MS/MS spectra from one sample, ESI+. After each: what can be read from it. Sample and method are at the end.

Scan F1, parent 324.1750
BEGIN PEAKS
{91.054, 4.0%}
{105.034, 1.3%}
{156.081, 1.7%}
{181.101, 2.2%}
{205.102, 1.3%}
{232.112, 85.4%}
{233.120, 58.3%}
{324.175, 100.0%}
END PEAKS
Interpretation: The ion is C24H22N+. RT = 19.1 min.
Annotated peaks: m/z 91.054 C7H7+; m/z 232.112 C17H14N+ loss of C7H8; m/z 233.120 C17H15N+•; m/z 324.175 C24H22N+ precursor

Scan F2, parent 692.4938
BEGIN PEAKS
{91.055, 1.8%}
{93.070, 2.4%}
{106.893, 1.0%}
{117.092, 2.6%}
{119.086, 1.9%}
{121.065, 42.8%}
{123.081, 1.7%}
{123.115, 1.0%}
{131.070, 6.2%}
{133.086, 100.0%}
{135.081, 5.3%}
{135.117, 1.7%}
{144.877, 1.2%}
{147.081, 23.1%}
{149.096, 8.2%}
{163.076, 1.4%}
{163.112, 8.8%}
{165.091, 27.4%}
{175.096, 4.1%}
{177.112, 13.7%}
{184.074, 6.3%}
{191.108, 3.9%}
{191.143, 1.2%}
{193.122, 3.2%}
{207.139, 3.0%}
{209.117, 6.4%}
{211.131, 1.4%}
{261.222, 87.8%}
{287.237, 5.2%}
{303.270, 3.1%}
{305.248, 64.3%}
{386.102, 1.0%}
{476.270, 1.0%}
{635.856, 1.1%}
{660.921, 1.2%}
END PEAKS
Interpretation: Ion C36H70NO11+, likely [M+NH4]+ of C36H66O11; structure open. RT = 18.6 min.
Chance of each structure for C36H66O11 [M+NH4]+: CCCCCCCCCCc1ccc(OCCOCCOCCOCCOCCOCCOCCOCCOCCOCCO)cc1 (in silico): 0.19; CCCCCCCCCCc1ccccc1OCCOCCOCCOCCOCCOCCOCCOCCOCCOCCO: 0.04; none of these: 0.77
Annotated peaks: m/z 121.065 C8H9O+; m/z 131.070 C6H11O3+; m/z 133.086 C6H13O3+; m/z 135.081 C9H11O+; m/z 147.081 C10H11O+; m/z 149.096 C10H13O+; m/z 163.112 C11H15O+; m/z 165.091 C10H13O2+; m/z 175.096 C8H15O4+; m/z 177.112 C8H17O4+; m/z 209.117 C12H17O3+; m/z 261.222 C18H29O+; m/z 287.237 C20H31O+; m/z 305.248 C20H33O2+

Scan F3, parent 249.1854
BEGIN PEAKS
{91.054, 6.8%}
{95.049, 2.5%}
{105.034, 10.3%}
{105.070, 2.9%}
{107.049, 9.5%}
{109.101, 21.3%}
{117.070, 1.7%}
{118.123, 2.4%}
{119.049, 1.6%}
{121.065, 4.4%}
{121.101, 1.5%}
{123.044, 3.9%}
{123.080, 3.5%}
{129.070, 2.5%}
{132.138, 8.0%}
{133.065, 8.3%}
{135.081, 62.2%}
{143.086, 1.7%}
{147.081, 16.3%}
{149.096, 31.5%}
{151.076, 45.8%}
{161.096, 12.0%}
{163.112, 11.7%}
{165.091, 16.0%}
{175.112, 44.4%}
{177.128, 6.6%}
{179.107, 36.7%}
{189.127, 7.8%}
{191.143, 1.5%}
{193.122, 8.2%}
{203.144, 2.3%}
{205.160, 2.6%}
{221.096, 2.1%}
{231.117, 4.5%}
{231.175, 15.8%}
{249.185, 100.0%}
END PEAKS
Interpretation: Ion C16H25O2+, likely [M+H]+ of C16H24O2; structure open. RT = 16.3 min.
Annotated peaks: m/z 91.054 C7H7+ loss of C9H18O2; m/z 105.034 C7H5O+ loss of C9H20O; m/z 105.070 C8H9+ loss of C8H16O2; m/z 107.049 C7H7O+ loss of C9H18O; m/z 109.101 C8H13+ loss of C8H12O2; m/z 121.065 C8H9O+ loss of C8H16O; m/z 123.044 C7H7O2+ loss of C9H18; m/z 123.080 C8H11O+ loss of C8H14O; m/z 129.070 C10H9+ loss of C6H16O2; m/z 133.065 C9H9O+ loss of C7H16O; m/z 135.081 C9H11O+ loss of C7H14O; m/z 147.081 C10H11O+ loss of C6H14O; m/z 149.096 C10H13O+ loss of C6H12O; m/z 151.076 C9H11O2+ loss of C7H14; m/z 161.096 C11H13O+ loss of C5H12O; m/z 163.112 C11H15O+ loss of C5H10O; m/z 165.091 C10H13O2+ loss of C6H12; m/z 175.112 C12H15O+ loss of C4H10O; m/z 177.128 C12H17O+ loss of C4H8O; m/z 179.107 C11H15O2+ loss of C5H10; m/z 189.127 C13H17O+ loss of C3H8O; m/z 193.122 C12H17O2+ loss of C4H8; m/z 205.160 C14H21O+ loss of C2H4O; m/z 231.175 C16H23O+ loss of H2O; m/z 249.185 C16H25O2+ precursor

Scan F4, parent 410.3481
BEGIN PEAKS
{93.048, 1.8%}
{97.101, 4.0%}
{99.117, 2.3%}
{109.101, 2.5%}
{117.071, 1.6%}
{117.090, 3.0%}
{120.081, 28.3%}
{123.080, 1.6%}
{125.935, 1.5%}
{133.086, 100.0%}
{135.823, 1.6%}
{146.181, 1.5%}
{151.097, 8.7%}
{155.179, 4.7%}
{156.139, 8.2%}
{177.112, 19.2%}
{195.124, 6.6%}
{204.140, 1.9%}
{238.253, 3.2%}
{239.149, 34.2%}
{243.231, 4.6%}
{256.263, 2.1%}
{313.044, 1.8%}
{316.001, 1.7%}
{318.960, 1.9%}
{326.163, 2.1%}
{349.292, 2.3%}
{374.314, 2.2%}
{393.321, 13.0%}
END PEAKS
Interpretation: The ion is C21H48NO6+. Class: Organooxygen compounds. RT = 18.6 min.
Annotated peaks: m/z 97.101 C7H13+; m/z 151.097 C6H15O4+; m/z 155.179 C11H23+; m/z 156.139 C9H18NO+; m/z 195.124 C8H19O5+; m/z 239.149 C10H23O6+ loss of C11H25N; m/z 393.321 C21H45O6+ loss of NH3

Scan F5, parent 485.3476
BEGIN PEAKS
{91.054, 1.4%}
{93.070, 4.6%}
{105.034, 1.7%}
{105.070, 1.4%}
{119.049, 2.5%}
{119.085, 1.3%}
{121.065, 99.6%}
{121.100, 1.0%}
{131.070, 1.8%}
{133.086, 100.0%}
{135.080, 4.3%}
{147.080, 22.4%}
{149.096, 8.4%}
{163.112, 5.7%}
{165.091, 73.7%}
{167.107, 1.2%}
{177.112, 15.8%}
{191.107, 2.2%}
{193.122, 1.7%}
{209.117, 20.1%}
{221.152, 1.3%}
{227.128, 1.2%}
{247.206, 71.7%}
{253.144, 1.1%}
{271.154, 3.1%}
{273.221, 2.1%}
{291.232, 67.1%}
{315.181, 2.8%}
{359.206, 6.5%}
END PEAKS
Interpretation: Ion C27H49O7+, likely [M+H]+ of C27H48O7; structure open. Class: Phenol ethers. RT = 18.6 min.
Chance of each structure for C27H48O7 [M+H]+: CCCCCCCCCc1ccc(OCCOCCOCCOCCOCCOCCO)cc1: 0.44; CCCCCCC(C)(C)c1ccc(OCCOCCOCCOCCOCCOCCO)cc1: 0.11; CCCCCCCCCc1ccccc1OCCOCCOCCOCCOCCOCCO: 0.09; CCC(C)CCC(CC)c1ccc(OCCOCCOCCOCCOCCOCCO)cc1: 0.05; none of these: 0.31
Annotated peaks: m/z 93.070 C7H9+; m/z 121.065 C8H9O+; m/z 135.080 C9H11O+; m/z 147.080 C10H11O+; m/z 149.096 C10H13O+; m/z 163.112 C11H15O+; m/z 165.091 C10H13O2+; m/z 209.117 C12H17O3+; m/z 247.206 C17H27O+; m/z 291.232 C19H31O2+ loss of C8H18O5; m/z 359.206 C18H31O7+ loss of C9H18

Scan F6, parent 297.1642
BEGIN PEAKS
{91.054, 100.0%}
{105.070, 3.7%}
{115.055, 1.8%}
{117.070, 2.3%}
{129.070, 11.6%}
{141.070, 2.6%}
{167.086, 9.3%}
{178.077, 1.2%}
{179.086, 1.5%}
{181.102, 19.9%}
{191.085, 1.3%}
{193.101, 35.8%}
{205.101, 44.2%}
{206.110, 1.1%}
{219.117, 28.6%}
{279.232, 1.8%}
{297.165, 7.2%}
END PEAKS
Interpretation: The ion is C23H21+. RT = 17.7 min.
Annotated peaks: m/z 91.054 C7H7+; m/z 129.070 C10H9+ loss of C13H12; m/z 167.086 C13H11+ loss of C10H10; m/z 181.102 C14H13+ loss of C9H8; m/z 193.101 C15H13+ loss of C8H8; m/z 205.101 C16H13+ loss of C7H8; m/z 219.117 C17H15+ loss of C6H6; m/z 297.165 C23H21+ precursor

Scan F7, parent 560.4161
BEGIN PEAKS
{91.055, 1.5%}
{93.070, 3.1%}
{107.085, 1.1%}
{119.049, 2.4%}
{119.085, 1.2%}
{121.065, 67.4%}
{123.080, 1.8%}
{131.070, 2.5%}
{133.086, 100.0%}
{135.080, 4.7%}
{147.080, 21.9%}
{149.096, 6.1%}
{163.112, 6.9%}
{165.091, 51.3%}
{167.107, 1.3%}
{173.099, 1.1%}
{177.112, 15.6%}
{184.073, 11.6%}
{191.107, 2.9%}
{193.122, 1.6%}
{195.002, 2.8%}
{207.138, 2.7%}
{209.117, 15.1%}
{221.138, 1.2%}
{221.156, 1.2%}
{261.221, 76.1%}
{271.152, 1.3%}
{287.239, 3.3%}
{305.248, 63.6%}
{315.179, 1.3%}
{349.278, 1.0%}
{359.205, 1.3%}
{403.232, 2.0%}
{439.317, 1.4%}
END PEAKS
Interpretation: Ion C30H58NO8+, likely [M+NH4]+ of C30H54O8; structure open. RT = 19.5 min.
Chance of each structure for C30H54O8 [M+NH4]+: CCCCCCCCCCc1ccc(OCCOCCOCCOCCOCCOCCOCCO)cc1 (in silico): 0.12; none of these: 0.88
Annotated peaks: m/z 121.065 C8H9O+; m/z 135.080 C9H11O+; m/z 147.080 C10H11O+; m/z 149.096 C10H13O+; m/z 163.112 C11H15O+; m/z 165.091 C10H13O2+; m/z 184.073 C9H12O4+•; m/z 209.117 C12H17O3+; m/z 261.221 C18H29O+; m/z 305.248 C20H33O2+

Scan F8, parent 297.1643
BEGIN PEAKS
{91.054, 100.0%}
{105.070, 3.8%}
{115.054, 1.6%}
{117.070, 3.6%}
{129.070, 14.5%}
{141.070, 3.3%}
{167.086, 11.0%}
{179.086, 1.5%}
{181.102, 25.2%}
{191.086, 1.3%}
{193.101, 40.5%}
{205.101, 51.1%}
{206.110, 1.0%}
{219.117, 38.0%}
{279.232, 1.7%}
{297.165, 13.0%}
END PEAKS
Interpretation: The ion is C23H21+. RT = 16.5 min.
Annotated peaks: m/z 91.054 C7H7+; m/z 129.070 C10H9+ loss of C13H12; m/z 167.086 C13H11+ loss of C10H10; m/z 181.102 C14H13+ loss of C9H8; m/z 193.101 C15H13+ loss of C8H8; m/z 205.101 C16H13+ loss of C7H8; m/z 219.117 C17H15+ loss of C6H6; m/z 297.165 C23H21+ precursor

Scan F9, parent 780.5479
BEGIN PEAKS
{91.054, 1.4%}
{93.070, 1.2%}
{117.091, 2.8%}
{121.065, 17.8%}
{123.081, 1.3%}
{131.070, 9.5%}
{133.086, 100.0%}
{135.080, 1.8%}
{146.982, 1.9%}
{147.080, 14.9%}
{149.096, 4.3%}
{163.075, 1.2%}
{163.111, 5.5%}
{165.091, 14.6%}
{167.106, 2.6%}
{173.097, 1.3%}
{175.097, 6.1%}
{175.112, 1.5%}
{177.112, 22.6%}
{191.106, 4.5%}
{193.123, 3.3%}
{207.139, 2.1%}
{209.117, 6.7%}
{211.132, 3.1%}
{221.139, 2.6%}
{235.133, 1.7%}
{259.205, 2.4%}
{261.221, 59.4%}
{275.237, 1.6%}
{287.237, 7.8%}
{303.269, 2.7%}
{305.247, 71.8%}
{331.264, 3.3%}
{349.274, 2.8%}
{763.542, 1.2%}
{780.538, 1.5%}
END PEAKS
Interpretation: Ion C40H78NO13+, likely [M+NH4]+ of C40H74O13; structure open. Class: Phenol ethers. RT = 18.3 min.
Chance of each structure for C40H74O13 [M+NH4]+: CCCCCCCCCCc1ccc(OCCOCCOCCOCCOCCOCCOCCOCCOCCOCCOCCOCCO)cc1 (in silico): 0.21; CCCCCCCCCc1cc(C)ccc1OCCOCCOCCOCCOCCOCCOCCOCCOCCOCCOCCOCCO: 0.03; none of these: 0.76
Annotated peaks: m/z 121.065 C8H9O+; m/z 131.070 C6H11O3+; m/z 133.086 C6H13O3+; m/z 147.080 C10H11O+; m/z 149.096 C10H13O+; m/z 163.111 C11H15O+; m/z 165.091 C10H13O2+; m/z 175.097 C8H15O4+; m/z 177.112 C8H17O4+; m/z 191.106 C12H15O2+; m/z 209.117 C12H17O3+; m/z 261.221 C18H29O+; m/z 287.237 C20H31O+; m/z 305.247 C20H33O2+; m/z 780.538 C40H78NO13+ precursor

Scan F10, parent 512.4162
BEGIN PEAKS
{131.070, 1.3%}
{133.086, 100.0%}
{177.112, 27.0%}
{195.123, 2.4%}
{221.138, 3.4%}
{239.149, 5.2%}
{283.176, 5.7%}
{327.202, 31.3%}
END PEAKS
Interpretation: Ion C26H58NO8+, likely [M+NH4]+ of C26H54O8; structure open. Class: Organooxygen compounds. RT = 19.6 min.
Chance of each structure for C26H54O8 [M+NH4]+: Dodecylheptaglycol, CCCCCCCCCCCCOCCOCCOCCOCCOCCOCCOCCO: 0.38; CCCCCCCCCCC(C)OCCOCCOCCOCCOCCOCCOCCO (in silico): 0.04; CCCCCCCC(CCCC)OCCOCCOCCOCCOCCOCCOCCO: 0.04; none of these: 0.54
Annotated peaks: m/z 133.086 C6H13O3+; m/z 177.112 C8H17O4+; m/z 239.149 C10H23O6+; m/z 283.176 C12H27O7+; m/z 327.202 C14H31O8+ loss of C12H27N

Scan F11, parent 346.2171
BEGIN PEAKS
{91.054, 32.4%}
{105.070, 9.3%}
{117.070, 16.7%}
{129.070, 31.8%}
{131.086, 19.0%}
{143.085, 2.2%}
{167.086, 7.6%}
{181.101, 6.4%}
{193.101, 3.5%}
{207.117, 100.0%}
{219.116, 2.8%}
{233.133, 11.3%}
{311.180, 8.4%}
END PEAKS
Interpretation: Ion formula probably C24H28NO+. RT = 19.3 min.
Annotated peaks: m/z 91.054 C7H7+; m/z 105.070 C8H9+; m/z 117.070 C9H9+; m/z 129.070 C10H9+; m/z 131.086 C10H11+; m/z 167.086 C13H11+ loss of C11H17NO; m/z 181.101 C14H13+ loss of C10H15NO; m/z 207.117 C16H15+ loss of C8H13NO; m/z 233.133 C18H17+ loss of C6H11NO; m/z 311.180 C24H23+ loss of H2O + NH3

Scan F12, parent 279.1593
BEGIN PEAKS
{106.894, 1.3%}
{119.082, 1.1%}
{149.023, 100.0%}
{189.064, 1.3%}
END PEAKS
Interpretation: Ion C16H23O4+, likely [M+H]+ of C16H22O4; structure open. Class: Benzene and substituted derivatives. RT = 17.2 min.
Chance of each structure for C16H22O4 [M+H]+: Dibutyl phthalate, CCCCOC(=O)c1ccccc1C(=O)OCCCC: 0.30; Octyl hydrogen phthalate, CCCCCCCCOC(=O)c1ccccc1C(=O)O: 0.07; Diisobutyl phthalate, CC(C)COC(=O)c1ccccc1C(=O)OCC(C)C: 0.06; none of these: 0.57
Annotated peaks: m/z 149.023 C8H5O3+ loss of C8H18O

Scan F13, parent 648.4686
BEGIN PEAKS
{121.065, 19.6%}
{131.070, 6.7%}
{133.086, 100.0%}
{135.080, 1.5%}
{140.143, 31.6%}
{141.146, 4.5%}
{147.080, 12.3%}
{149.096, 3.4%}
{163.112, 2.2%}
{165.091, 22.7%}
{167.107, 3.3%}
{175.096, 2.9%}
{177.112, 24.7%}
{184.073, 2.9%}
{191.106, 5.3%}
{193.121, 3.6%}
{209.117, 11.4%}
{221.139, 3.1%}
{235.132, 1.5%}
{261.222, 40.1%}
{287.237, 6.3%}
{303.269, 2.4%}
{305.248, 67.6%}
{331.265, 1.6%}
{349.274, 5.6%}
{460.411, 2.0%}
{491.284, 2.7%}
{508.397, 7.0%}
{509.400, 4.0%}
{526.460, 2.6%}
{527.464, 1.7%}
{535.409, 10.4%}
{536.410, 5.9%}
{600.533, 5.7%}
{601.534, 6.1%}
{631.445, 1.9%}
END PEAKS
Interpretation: The ion is C34H66NO10+. RT = 18.8 min.
Annotated peaks: m/z 121.065 C8H9O+; m/z 131.070 C6H11O3+; m/z 147.080 C10H11O+; m/z 165.091 C10H13O2+; m/z 191.106 C12H15O2+; m/z 209.117 C12H17O3+; m/z 261.222 C18H29O+; m/z 287.237 C20H31O+; m/z 305.248 C20H33O2+; m/z 349.274 C22H37O3+

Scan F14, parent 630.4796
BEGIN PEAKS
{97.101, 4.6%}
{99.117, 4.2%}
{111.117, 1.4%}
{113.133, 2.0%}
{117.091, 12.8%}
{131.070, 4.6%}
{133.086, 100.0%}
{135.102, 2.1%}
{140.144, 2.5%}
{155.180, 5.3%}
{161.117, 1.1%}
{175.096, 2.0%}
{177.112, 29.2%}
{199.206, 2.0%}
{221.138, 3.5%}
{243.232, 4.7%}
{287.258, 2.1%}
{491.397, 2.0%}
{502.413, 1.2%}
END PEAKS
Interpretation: Ion C31H68NO11+, likely [M+NH4]+ of C31H64O11; structure open. Class: Organooxygen compounds. RT = 16.8 min.
Chance of each structure for C31H64O11 [M+NH4]+: CCCCCCCCCCCOCCOCCOCCOCCOCCOCCOCCOCCOCCOCCO: 0.48; CCCCCC(CCCCC)OCCOCCOCCOCCOCCOCCOCCOCCOCCOCCO: 0.05; none of these: 0.47
Annotated peaks: m/z 97.101 C7H13+; m/z 99.117 C7H15+; m/z 117.091 C6H13O2+; m/z 131.070 C6H11O3+; m/z 133.086 C6H13O3+; m/z 155.180 C11H23+; m/z 177.112 C8H17O4+; m/z 243.232 C15H31O2+

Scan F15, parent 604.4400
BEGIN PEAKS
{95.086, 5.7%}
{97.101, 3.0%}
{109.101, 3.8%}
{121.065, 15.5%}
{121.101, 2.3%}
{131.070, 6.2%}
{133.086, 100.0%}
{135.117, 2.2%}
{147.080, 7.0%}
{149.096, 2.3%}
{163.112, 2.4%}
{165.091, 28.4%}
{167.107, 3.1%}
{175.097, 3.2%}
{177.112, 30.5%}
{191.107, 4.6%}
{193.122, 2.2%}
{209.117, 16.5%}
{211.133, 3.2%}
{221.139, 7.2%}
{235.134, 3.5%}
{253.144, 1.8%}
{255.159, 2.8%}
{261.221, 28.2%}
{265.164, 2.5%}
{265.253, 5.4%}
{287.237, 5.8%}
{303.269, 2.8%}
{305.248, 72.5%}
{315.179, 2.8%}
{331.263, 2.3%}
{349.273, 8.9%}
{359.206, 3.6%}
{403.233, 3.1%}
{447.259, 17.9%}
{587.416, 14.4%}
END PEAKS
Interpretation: Ion C32H62NO9+, likely [M+NH4]+ of C32H58O9; structure open. RT = 19.2 min.
Chance of each structure for C32H58O9 [M+NH4]+: CCCCCCCCCCc1ccc(OCCOCCOCCOCCOCCOCCOCCOCCO)cc1 (in silico): 0.07; CCCCCCCC(C)(C)c1ccc(OCCOCCOCCOCCOCCOCCOCCOCCO)cc1 (in silico): 0.04; none of these: 0.89
Annotated peaks: m/z 95.086 C7H11+; m/z 121.065 C8H9O+; m/z 131.070 C6H11O3+; m/z 147.080 C10H11O+; m/z 165.091 C10H13O2+; m/z 191.107 C12H15O2+; m/z 209.117 C12H17O3+; m/z 261.221 C18H29O+; m/z 265.253 C18H33O+; m/z 287.237 C20H31O+; m/z 305.248 C20H33O2+; m/z 447.259 C22H39O9+ loss of C10H23N; m/z 587.416 C32H59O9+ loss of NH3

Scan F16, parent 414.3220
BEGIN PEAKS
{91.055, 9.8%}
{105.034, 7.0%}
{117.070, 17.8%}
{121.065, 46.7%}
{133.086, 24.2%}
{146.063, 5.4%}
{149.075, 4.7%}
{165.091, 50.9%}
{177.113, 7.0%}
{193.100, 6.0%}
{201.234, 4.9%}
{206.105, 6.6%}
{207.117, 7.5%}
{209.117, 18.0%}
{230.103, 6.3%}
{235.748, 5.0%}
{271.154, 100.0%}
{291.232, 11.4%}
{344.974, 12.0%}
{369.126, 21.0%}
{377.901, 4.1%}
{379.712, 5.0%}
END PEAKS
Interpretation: Ion C23H44NO5+, likely [M+NH4]+ of C23H40O5; structure open. RT = 19.0 min.
Chance of each structure for C23H40O5 [M+NH4]+: CCCCCCC(C)(C)c1ccc(OCCOCCOCCOCCO)cc1: 0.18; none of these: 0.82
Annotated peaks: m/z 91.055 C7H7+; m/z 105.034 C7H5O+; m/z 117.070 C9H9+; m/z 121.065 C8H9O+; m/z 165.091 C10H13O2+; m/z 193.100 C15H13+; m/z 207.117 C16H15+; m/z 209.117 C12H17O3+; m/z 230.103 C10H16NO5+ loss of C13H28; m/z 271.154 C14H23O5+ loss of C9H21N

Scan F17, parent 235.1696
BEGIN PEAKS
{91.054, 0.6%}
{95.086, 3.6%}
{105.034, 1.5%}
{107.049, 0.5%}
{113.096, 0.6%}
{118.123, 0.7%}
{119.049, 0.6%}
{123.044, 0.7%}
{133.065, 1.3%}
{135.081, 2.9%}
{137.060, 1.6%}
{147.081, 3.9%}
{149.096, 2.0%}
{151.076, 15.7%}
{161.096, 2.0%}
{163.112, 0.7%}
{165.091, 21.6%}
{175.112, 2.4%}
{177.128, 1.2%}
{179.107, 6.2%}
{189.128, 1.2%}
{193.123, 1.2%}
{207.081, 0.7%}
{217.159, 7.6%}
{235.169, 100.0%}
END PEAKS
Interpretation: Ion C15H23O2+, likely [M+H]+ of C15H22O2; structure open. Class: Organooxygen compounds. RT = 16.6 min.
Annotated peaks: m/z 95.086 C7H11+ loss of C8H12O2; m/z 105.034 C7H5O+ loss of C8H18O; m/z 133.065 C9H9O+ loss of C6H14O; m/z 135.081 C9H11O+ loss of C6H12O; m/z 137.060 C8H9O2+ loss of C7H14; m/z 147.081 C10H11O+ loss of C5H12O; m/z 149.096 C10H13O+ loss of C5H10O; m/z 151.076 C9H11O2+ loss of C6H12; m/z 161.096 C11H13O+ loss of C4H10O; m/z 165.091 C10H13O2+ loss of C5H10; m/z 175.112 C12H15O+ loss of C3H8O; m/z 177.128 C12H17O+ loss of C3H6O; m/z 179.107 C11H15O2+ loss of C4H8; m/z 189.128 C13H17O+ loss of C2H6O; m/z 193.123 C12H17O2+ loss of C3H6; m/z 217.159 C15H21O+ loss of H2O; m/z 235.169 C15H23O2+ precursor

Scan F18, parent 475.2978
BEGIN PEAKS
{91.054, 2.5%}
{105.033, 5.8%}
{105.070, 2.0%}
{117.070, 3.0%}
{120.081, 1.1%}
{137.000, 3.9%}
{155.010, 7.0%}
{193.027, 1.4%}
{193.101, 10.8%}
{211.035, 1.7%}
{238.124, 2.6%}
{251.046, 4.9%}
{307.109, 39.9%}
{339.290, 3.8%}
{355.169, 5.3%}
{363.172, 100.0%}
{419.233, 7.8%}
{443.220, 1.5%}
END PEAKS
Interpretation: Ion C28H44O4P+, likely [M+H]+ of C28H43O4P; structure open. Class: Organic phosphoric acids and derivatives. RT = 19.2 min.
Chance of each structure for C28H43O4P [M+H]+: bis(2,4-ditert-butylphenyl) hydrogen phosphate, CC(C)(C)c1ccc(OP(=O)(O)Oc2ccc(C(C)(C)C)cc2C(C)(C)C)c(C(C)(C)C)c1: 0.34; none of these: 0.66
Annotated peaks: m/z 105.033 C7H5O+; m/z 193.101 C15H13+; m/z 251.046 C12H12O4P+; m/z 307.109 C16H20O4P+ loss of C12H24; m/z 363.172 C20H28O4P+ loss of C8H16; m/z 419.233 C24H36O4P+ loss of C4H8

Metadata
Source: Homo sapiens
Mass spectrometer: LTQ Orbitrap Velos
Study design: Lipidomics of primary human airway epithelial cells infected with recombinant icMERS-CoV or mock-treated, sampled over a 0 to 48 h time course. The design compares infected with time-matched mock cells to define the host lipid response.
Preparation in this study: MPLEx chloroform/methanol extraction of cells; lipid (organic) phase dried and analysed by reversed-phase LC-MS/MS on LTQ Orbitrap Velos, positive mode, HSS T3 column.
Method: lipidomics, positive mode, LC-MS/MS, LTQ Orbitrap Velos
Material: primary human airway epithelial cells
Extract: MPLEx chloroform/methanol, lipid phase
Time: 12 h
Treatment: icMERS-CoV infection
Title: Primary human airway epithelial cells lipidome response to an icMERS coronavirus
